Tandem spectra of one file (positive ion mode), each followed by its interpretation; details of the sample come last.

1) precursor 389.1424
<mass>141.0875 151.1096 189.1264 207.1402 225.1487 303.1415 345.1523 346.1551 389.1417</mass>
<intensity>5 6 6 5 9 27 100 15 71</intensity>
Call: Likely formula C15H26O10 ([M+Na]+, ion C15H26NaO10+). Class: Fatty Acyls. Retention time: 218 s.
Peak assignments: 151.1096 C8H16NaO+; 189.1264 C13H17O+; 225.1487 C13H21O3+; 303.1415 C12H24NaO7+; 345.1523 C14H26NaO8+; 389.1417 C15H26NaO10+ (precursor)

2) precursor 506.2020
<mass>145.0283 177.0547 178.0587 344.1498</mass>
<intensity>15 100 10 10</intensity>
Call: Likely formula C25H31NO10 ([M+H]+, ion C25H32NO10+). Class: Organooxygen compounds. Retention time: 235 s.
Peak assignments: 145.0283 C9H5O2+; 177.0547 C10H9O3+; 344.1498 C19H22NO5+
Candidates for C25H31NO10 [M+H]+, with the chance of each: Cimicifugamide, COc1cc(CCNC(=O)C=Cc2ccc(OC3OC(CO)C(O)C(O)C3O)c(OC)c2)ccc1O 0.28; COc1cc(C=CC(=O)NCCc2ccc(OC3OC(CO)C(O)C(O)C3O)c(OC)c2)ccc1O (in silico) 0.13; not listed 0.59

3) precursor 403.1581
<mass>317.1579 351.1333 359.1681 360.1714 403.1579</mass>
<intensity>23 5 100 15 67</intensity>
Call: Likely formula C16H28O10 ([M+Na]+, ion C16H28NaO10+). Retention time: 245 s.
Peak assignments: 317.1579 C13H26NaO7+; 359.1681 C15H28NaO8+; 403.1579 C16H28NaO10+ (precursor)

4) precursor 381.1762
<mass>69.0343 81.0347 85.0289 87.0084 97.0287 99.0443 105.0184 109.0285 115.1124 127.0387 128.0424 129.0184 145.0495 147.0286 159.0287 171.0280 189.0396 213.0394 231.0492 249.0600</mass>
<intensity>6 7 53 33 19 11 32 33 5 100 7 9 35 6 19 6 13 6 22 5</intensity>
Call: Likely formula C16H28O10 ([M+H]+, ion C16H29O10+). Retention time: 245 s.
Peak assignments: 69.0343 C4H5O+; 85.0289 C4H5O2+; 87.0084 C3H3O3+; 97.0287 C5H5O2+; 99.0443 C5H7O2+; 105.0184 C3H5O4+; 109.0285 C6H5O2+; 115.1124 C7H15O+; 127.0387 C6H7O3+; 129.0184 C5H5O4+; 145.0495 C6H9O4+; 147.0286 C5H7O5+; 159.0287 C6H7O5+; 171.0280 C7H7O5+; 189.0396 C7H9O6+; 249.0600 C9H13O8+

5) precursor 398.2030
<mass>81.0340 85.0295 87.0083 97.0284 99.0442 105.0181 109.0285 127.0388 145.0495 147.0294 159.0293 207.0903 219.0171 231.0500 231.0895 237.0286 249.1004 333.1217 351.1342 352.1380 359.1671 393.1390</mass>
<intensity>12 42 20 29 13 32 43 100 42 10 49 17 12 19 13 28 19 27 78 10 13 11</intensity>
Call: Likely formula C16H28O10 ([M+NH4]+, ion C16H32NO10+). Another ion of the same compound would help confirm this. Retention time: 245 s.
Peak assignments: 81.0340 C5H5O+; 85.0295 C4H5O2+; 87.0083 C3H3O3+; 97.0284 C5H5O2+; 99.0442 C5H7O2+; 105.0181 C3H5O4+; 109.0285 C6H5O2+; 127.0388 C6H7O3+; 145.0495 C6H9O4+; 147.0294 C5H7O5+; 159.0293 C6H7O5+; 207.0903 C11H13NO3+•; 249.1004 C13H15NO4+•

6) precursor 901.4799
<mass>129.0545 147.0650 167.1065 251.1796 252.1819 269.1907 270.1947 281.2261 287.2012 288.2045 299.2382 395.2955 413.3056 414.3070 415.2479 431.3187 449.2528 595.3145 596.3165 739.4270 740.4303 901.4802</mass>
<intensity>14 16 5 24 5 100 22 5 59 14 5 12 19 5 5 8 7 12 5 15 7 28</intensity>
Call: The ion is C45H73O18+. Class: Steroids and steroid derivatives. Retention time: 252 s.
Peak assignments: 129.0545 C6H9O3+; 147.0650 C6H11O4+; 167.1065 C10H15O2+; 251.1796 C19H23+; 269.1907 C19H25O+; 281.2261 C21H29+; 287.2012 C19H27O2+; 299.2382 C21H31O+; 395.2955 C27H39O2+; 413.3056 C27H41O3+; 415.2479 C25H35O5+; 431.3187 C27H43O4+; 449.2528 C25H37O7+; 739.4270 C39H63O13+; 901.4802 C45H73O18+ (precursor)
Candidates, with the chance of each: CC(CCC1(O)OC2CC3C4CC=C5CC(O)CC(OC6OC(CO)C(O)C(O)C6O)C5(C)C4CCC3(C)C2C1C)COC1OC(CO)C(O)C(O)C1OC1OC(C)C(O)C(O)C1O as [M+H-H2O]+ 0.15; CC(CCC1(O)OC2CC3C4CC=C5CC(O)CC(OC6OC(CO)C(O)C(O)C6OC6OC(C)C(O)C(O)C6O)C5(C)C4CCC3(C)C2C1C)COC1OC(CO)C(O)C(O)C1O as [M+H-H2O]+ 0.09; CC(CCC1(O)OC2CC3C4=CC=C5CC(OC6OC(CO)C(O)C(O)C6OC6OC(C)C(O)C(O)C6O)CCC5(C)C4CCC3(C)C2C1C)COC1OC(CO)C(O)C(O)C1O as [M+H]+ 0.08; CC1CCC2(OC1)OC1CC3C4CC=C5CC(OC6OC(CO)C(O)C(OC7OC(CO)C(O)C(O)C7O)C6OC6OC(C)C(O)C(O)C6O)CC(O)C5(C)C4CCC3(C)C1C2C as [M+H]+ 0.04; CC(CCC1(O)OC2CC3C4CC=C5CC(OC6OC(CO)C(O)C(O)C6OC6OC(C)C(O)C(O)C6O)CC(O)C5(C)C4CCC3(C)C2C1C)COC1OC(CO)C(O)C(O)C1O as [M+H-H2O]+ (in silico) 0.03; not listed 0.61

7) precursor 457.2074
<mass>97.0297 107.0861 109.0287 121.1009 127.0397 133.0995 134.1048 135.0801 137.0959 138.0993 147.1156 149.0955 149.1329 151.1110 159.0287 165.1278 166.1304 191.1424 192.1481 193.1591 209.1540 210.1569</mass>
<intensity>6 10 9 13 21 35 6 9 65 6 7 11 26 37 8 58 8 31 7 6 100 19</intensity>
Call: Likely formula C22H32O10 ([M+H]+, ion C22H33O10+). Class: Fatty Acyls. Retention time: 253 s.
Peak assignments: 107.0861 C8H11+; 109.0287 C6H5O2+; 121.1009 C9H13+; 127.0397 C6H7O3+; 135.0801 C9H11O+; 137.0959 C9H13O+; 149.0955 C10H13O+; 149.1329 C11H17+; 151.1110 C10H15O+; 159.0287 C6H7O5+; 165.1278 C11H17O+; 191.1424 C13H19O+; 193.1591 C13H21O+; 209.1540 C13H21O2+
Candidates for C22H32O10 [M+H]+, with the chance of each: CC1=CC(=O)CC(C)(C)C1C=CC(C)OC1OC(COC(=O)CC(=O)O)C(O)C(O)C1O (in silico) 0.15; not listed 0.85

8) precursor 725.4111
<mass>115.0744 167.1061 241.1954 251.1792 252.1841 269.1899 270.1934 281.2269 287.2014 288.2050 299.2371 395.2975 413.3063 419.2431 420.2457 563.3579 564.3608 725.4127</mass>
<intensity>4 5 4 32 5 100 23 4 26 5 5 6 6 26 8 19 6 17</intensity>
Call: The ion is C38H61O13+. Class: Steroids and steroid derivatives. Retention time: 256 s.
Peak assignments: 115.0744 C6H11O2+; 167.1061 C10H15O2+; 241.1954 C18H25+; 251.1792 C19H23+; 269.1899 C19H25O+; 281.2269 C21H29+; 287.2014 C19H27O2+; 299.2371 C21H31O+; 413.3063 C27H41O3+; 419.2431 C24H35O6+; 563.3579 C32H51O8+; 725.4127 C38H61O13+ (precursor)
Candidates for C38H60O13 [M+H]+, with the chance of each: CC1CCC2(OC1)OC1CC3C4CC=C5CC(O)CC(OC6OCC(O)C(O)C6OC6OC(CO)C(O)C(O)C6O)C5(C)C4CCC3(C)C1C2C 0.11; not listed 0.89

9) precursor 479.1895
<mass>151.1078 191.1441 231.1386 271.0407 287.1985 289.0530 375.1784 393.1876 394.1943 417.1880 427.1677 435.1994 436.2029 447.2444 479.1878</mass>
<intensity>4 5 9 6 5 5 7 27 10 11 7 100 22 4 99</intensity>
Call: Likely formula C22H32O10 ([M+Na]+, ion C22H32NaO10+). Retention time: 256 s.
Peak assignments: 191.1441 C13H19O+; 231.1386 C15H19O2+; 287.1985 C17H28NaO2+; 289.0530 C9H14NaO9+; 393.1876 C19H30NaO7+; 417.1880 C21H30NaO7+; 435.1994 C21H32NaO8+; 479.1878 C22H32NaO10+ (precursor)
Candidates for C22H32O10 [M+Na]+, with the chance of each: CC1=CC(=O)CC(C)(C)C1C=CC(C)OC1OC(COC(=O)CC(=O)O)C(O)C(O)C1O (in silico) 0.19; not listed 0.81

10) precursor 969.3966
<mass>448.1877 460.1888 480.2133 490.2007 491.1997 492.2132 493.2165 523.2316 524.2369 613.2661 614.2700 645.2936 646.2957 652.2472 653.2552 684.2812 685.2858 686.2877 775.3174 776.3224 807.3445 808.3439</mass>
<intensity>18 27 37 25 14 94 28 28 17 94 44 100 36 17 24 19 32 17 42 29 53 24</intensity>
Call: Likely formula C47H60N4O18 ([M+H]+, ion C47H61N4O18+). Retention time: 257 s.
Peak assignments: 448.1877 C25H26N3O5+; 480.2133 C26H30N3O6+; 492.2132 C27H30N3O6+; 645.2936 C35H41N4O8+; 686.2877 C28H48NO18+

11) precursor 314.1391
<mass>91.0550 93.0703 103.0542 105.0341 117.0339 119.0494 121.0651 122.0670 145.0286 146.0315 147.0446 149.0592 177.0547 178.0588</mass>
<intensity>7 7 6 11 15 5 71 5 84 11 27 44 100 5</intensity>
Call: Putatively feruloyltyramine (C18H19NO4, [M+H]+): COc1cc(C=CC(=O)NCCc2ccc(O)cc2)ccc1O. Compound class: Benzenoids / Phenols. Retention time: 267 s.
Peak assignments: 91.0550 C7H7+ benzyl/tropylium; 93.0703 C7H9+; 103.0542 C8H7+; 117.0339 C8H5O+; 121.0651 C8H9O+ (*CCc1ccc(O)cc1); 145.0286 C9H5O2+; 149.0592 C9H9O2+ (*C=Cc1ccc(O)c(OC)c1); 177.0547 C10H9O3+ feruloyl acylium

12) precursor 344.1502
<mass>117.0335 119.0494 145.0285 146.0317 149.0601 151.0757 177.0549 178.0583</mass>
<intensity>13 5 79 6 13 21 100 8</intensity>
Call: Putatively n-feruloyl-3-methoxytyramine (C19H21NO5, [M+H]+): COc1cc(C=CC(O)=NCCc2ccc(O)c(OC)c2)ccc1O. Retention time: 271 s.
Peak assignments: 117.0335 C8H5O+; 119.0494 C8H7O+; 145.0285 C9H5O2+; 149.0601 C9H9O2+; 151.0757 C9H11O2+; 177.0549 C10H9O3+

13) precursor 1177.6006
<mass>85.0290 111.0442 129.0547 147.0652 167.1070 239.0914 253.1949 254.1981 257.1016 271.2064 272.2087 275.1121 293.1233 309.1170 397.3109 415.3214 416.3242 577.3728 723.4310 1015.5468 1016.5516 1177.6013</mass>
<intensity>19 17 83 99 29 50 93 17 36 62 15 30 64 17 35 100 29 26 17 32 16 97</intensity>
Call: The ion is C57H93O25+. Class: Steroids and steroid derivatives. Retention time: 279 s.
Peak assignments: 85.0290 C4H5O2+; 111.0442 C6H7O2+; 129.0547 C6H9O3+; 147.0652 C6H11O4+; 167.1070 C10H15O2+; 239.0914 C12H15O5+; 253.1949 C19H25+; 257.1016 C12H17O6+; 271.2064 C19H27O+; 275.1121 C12H19O7+; 293.1233 C12H21O8+; 309.1170 C12H21O9+; 397.3109 C27H41O2+; 415.3214 C27H43O3+; 723.4310 C39H63O12+; 1015.5468 C51H83O20+; 1177.6013 C57H93O25+ (precursor)
Candidates, with the chance of each: CC1=C(CCC(C)COC2OC(CO)C(O)C(O)C2O)OC2CC3C4CC=C5CC(OC6OC(CO)C(OC7OC(C)C(OC8OC(C)C(O)C(O)C8O)C(O)C7O)C(O)C6OC6OC(C)C(O)C(O)C6O)CCC5(C)C4CCC3(C)C12 as [M+H]+ 0.30; CC1CCC2(OC1)OC1CC3C4CC=C5CC(OC6OC(CO)C(OC7OC(C)C(OC8OC(C)C(O)C(O)C8OC8OC(CO)C(O)C(O)C8O)C(O)C7O)C(O)C6OC6OC(C)C(O)C(O)C6O)CCC5(C)C4CCC3(C)C1C2C as [M+H]+ 0.16; Dichotomin, CC(CCC1(O)OC2CC3C4CC=C5CC(OC6OC(CO)C(OC7OC(C)C(OC8OC(C)C(O)C(O)C8O)C(O)C7O)C(O)C6OC6OC(C)C(O)C(O)C6O)CCC5(C)C4CCC3(C)C2C1C)COC1OC(CO)C(O)C(O)C1O as [M+H-H2O]+ 0.05; not listed 0.49

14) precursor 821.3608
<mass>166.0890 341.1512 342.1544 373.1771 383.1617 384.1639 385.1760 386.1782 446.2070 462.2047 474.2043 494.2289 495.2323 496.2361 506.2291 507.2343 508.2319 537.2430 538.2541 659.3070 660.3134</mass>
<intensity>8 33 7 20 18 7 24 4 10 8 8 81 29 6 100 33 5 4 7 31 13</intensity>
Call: Likely formula C42H52N4O13 ([M+H]+, ion C42H53N4O13+). Class: Tetrapyrroles and derivatives. Retention time: 304 s.
Peak assignments: 341.1512 C19H21N2O4+; 373.1771 C20H25N2O5+; 383.1617 C21H23N2O5+; 385.1760 C21H25N2O5+; 446.2070 C26H28N3O4+; 494.2289 C27H32N3O6+; 506.2291 C28H32N3O6+; 538.2541 C29H36N3O7+
Candidates for C42H52N4O13 [M+H]+, with the chance of each: C=CC1=C(C)C(CC2=NC(=C3c4[nH]c(Cc5[nH]c(C=O)c(C)c5CCOC5OC(CO)C(O)C(O)C5O)c(C)c4C(=O)C3C(=O)OC)C(CCC(=O)OC)C2C)NC1=O (in silico) 0.11; not listed 0.89

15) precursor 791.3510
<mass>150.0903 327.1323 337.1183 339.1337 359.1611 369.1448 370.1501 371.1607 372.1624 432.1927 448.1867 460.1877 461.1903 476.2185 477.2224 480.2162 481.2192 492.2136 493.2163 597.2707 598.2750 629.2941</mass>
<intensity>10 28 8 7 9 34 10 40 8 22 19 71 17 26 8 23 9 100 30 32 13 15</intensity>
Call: Likely formula C41H50N4O12 ([M+H]+, ion C41H51N4O12+). Class: Tetrapyrroles and derivatives. Retention time: 340 s.
Peak assignments: 339.1337 C19H19N2O4+; 359.1611 C19H23N2O5+; 369.1448 C20H21N2O5+; 371.1607 C20H23N2O5+; 432.1927 C25H26N3O4+; 448.1867 C25H26N3O5+; 460.1877 C26H26N3O5+; 476.2185 C27H30N3O5+; 492.2136 C27H30N3O6+

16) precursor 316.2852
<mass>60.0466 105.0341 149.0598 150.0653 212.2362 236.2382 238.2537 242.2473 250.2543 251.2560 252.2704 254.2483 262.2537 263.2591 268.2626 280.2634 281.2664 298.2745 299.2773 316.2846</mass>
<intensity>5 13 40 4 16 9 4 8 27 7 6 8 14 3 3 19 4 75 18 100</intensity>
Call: Likely formula C18H37NO3 ([M+H]+, ion C18H38NO3+). Retention time: 362 s.
Peak assignments: 212.2362 C14H30N+; 236.2382 C16H30N+; 238.2537 C16H32N+; 242.2473 C15H32NO+; 250.2543 C17H32N+; 252.2704 C17H34N+; 254.2483 C16H32NO+; 262.2537 C18H32N+; 268.2626 C17H34NO+; 280.2634 C18H34NO+; 298.2745 C18H36NO2+; 316.2846 C18H38NO3+ (precursor)
Candidates for C18H37NO3 [M+H]+, with the chance of each: 2-(hydroxymethyl)-5-tridecylpyrrolidine-3,4-diol, CCCCCCCCCCCCCC1NC(CO)C(O)C1O 0.40; 2-tridecylpiperidine-3,4,5-triol, CCCCCCCCCCCCCC1NCC(O)C(O)C1O 0.15; CCCCCCCCCCCCC1CC(O)C(O)C(CO)N1 (in silico) 0.04; not listed 0.41

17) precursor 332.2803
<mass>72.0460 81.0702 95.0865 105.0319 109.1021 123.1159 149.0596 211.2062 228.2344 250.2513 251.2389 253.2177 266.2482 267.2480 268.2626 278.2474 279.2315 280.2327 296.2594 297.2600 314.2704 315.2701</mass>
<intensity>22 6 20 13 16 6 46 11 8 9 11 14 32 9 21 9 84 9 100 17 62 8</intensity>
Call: Likely formula C18H37NO4 ([M+H]+, ion C18H38NO4+). Retention time: 368 s.
Peak assignments: 81.0702 C6H9+; 95.0865 C7H11+; 109.1021 C8H13+; 123.1159 C9H15+; 211.2062 C14H27O+; 251.2389 C17H31O+; 253.2177 C16H29O2+; 266.2482 C17H32NO+; 268.2626 C17H34NO+; 278.2474 C18H32NO+; 279.2315 C18H31O2+; 296.2594 C18H34NO2+; 314.2704 C18H36NO3+

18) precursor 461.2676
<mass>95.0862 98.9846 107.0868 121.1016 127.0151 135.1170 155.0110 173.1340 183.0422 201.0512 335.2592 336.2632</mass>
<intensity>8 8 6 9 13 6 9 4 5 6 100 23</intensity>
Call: Likely formula C23H41O7P ([M+H]+, ion C23H42O7P+). Retention time: 425 s.
Peak assignments: 95.0862 C7H11+; 98.9846 H4O4P+; 121.1016 C9H13+; 127.0151 C2H8O4P+; 135.1170 C10H15+; 155.0110 C3H8O5P+; 183.0422 C5H12O5P+; 201.0512 C5H14O6P+; 335.2592 C21H35O3+
Candidates for C23H41O7P [M+H]+, with the chance of each: CCC=CCC=CCC=CCCCCCCCC(=O)OCC(O)COP(=O)(O)OCC 0.44; CCC=CCC=CCC=CCCCCCCCC(=O)OC(CO)COP(=O)(O)OCC (in silico) 0.04; not listed 0.52

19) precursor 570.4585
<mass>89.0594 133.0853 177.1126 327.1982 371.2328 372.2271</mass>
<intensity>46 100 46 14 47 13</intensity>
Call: Likely formula C29H60O9 ([M+NH4]+, ion C29H64NO9+). Retention time: 487 s.
Peak assignments: 89.0594 C4H9O2+; 133.0853 C6H13O3+; 177.1126 C8H17O4+
Candidates for C29H60O9 [M+NH4]+, with the chance of each: CCCCCCCCCCCC(C)OCCOCCOCCOCCOCCOCCOCCOCCO 0.26; CCCCCCCCCCCCCOCCOCCOCCOCCOCCOCCOCCOCCO 0.14; CCCCCCCCCCC(CC)OCCOCCOCCOCCOCCOCCOCCOCCO (in silico) 0.04; CCCCCCC(CCCCCC)OCCOCCOCCOCCOCCOCCOCCOCCO (in silico) 0.03; not listed 0.53

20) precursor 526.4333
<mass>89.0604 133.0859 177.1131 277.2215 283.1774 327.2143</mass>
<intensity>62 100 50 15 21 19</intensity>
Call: Likely formula C27H56O8 ([M+NH4]+, ion C27H60NO8+). Class: Organooxygen compounds. Retention time: 489 s.
Candidates for C27H56O8 [M+NH4]+, with the chance of each: CCCCCCCCCCCCCOCCOCCOCCOCCOCCOCCOCCO 0.19; CCCCCCCCCCCC(C)OCCOCCOCCOCCOCCOCCOCCO (in silico) 0.10; not listed 0.71

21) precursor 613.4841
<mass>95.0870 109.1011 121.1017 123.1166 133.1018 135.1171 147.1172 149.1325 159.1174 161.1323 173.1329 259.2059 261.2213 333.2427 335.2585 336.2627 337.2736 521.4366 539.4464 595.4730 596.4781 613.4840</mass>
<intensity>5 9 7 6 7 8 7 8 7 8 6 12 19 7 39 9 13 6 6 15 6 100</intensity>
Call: The ion is C39H65O5+. Class: Glycerolipids. Retention time: 576 s.
Peak assignments: 109.1011 C8H13+; 121.1017 C9H13+; 123.1166 C9H15+; 133.1018 C10H13+; 135.1171 C10H15+; 147.1172 C11H15+; 149.1325 C11H17+; 159.1174 C12H15+; 161.1323 C12H17+; 173.1329 C13H17+; 259.2059 C18H27O+; 261.2213 C18H29O+; 333.2427 C21H33O3+; 335.2585 C21H35O3+; 337.2736 C21H37O3+; 521.4366 C36H57O2+; 539.4464 C36H59O3+; 595.4730 C39H63O4+; 613.4840 C39H65O5+ (precursor)

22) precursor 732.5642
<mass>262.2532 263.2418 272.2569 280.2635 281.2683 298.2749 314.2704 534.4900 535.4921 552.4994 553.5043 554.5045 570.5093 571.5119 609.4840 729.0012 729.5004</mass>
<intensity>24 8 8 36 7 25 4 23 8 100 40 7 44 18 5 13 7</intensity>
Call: Likely formula C40H77NO10 ([M+H]+, ion C40H78NO10+). Class: Sphingolipids. Retention time: 581 s.
Peak assignments: 262.2532 C18H32N+; 272.2569 C16H34NO2+; 280.2635 C18H34NO+; 298.2749 C18H36NO2+; 314.2704 C18H36NO3+; 534.4900 C34H64NO3+; 552.4994 C34H66NO4+; 570.5093 C34H68NO5+

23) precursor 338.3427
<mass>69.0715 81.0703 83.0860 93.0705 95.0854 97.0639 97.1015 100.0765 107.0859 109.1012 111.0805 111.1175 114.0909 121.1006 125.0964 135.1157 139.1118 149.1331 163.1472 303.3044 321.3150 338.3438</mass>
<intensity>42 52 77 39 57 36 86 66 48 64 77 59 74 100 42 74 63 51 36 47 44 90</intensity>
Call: [M+H]+ of FA 22:1 amide, C22H43NO; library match, given at the level the spectrum supports. Class: fatty acid amide. Retention time: 585 s.
Peak assignments: 81.0703 C6H9+; 83.0860 C6H11+; 93.0705 C7H9+; 95.0854 C7H11+; 97.0639 C6H9O+; 97.1015 C7H13+; 100.0765 C5H10NO+; 107.0859 C8H11+; 109.1012 C8H13+; 111.0805 C7H11O+; 111.1175 C8H15+; 114.0909 C6H12NO+; 121.1006 C9H13+; 125.0964 C8H13O+; 139.1118 C9H15O+; 149.1331 C11H17+; 163.1472 C12H19+; 303.3044 C22H39+; 321.3150 C22H41O+; 338.3438 C22H44NO+ (precursor)

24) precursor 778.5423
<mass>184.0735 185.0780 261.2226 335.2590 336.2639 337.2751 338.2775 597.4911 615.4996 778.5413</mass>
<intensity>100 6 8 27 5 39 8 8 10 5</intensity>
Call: Lipid: PC 36:6 (C44H76NO8P, [M+H]+). Retention time: 596 s.
Peak assignments: 184.0735 C5H15NO4P+; 261.2226 C18H29O+; 335.2590 C21H35O3+; 337.2751 C21H37O3+; 615.4996 C39H67O5+; 778.5413 C44H77NO8P+ (precursor)

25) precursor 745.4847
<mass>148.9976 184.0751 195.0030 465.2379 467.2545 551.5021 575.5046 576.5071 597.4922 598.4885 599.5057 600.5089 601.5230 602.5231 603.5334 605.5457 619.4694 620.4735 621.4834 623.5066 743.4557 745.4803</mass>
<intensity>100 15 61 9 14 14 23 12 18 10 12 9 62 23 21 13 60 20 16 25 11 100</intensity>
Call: No annotation. Retention time: 602 s.

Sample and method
Source given for the study: food metagenome
MS platform: maXis
Study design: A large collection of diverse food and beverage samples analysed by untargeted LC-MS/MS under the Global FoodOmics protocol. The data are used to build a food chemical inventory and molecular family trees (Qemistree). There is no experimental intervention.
This injection: material: raw green onion; method: dilution 1x
Study: GFOP - subsets - Qemistree
Tags: food, global foodomics
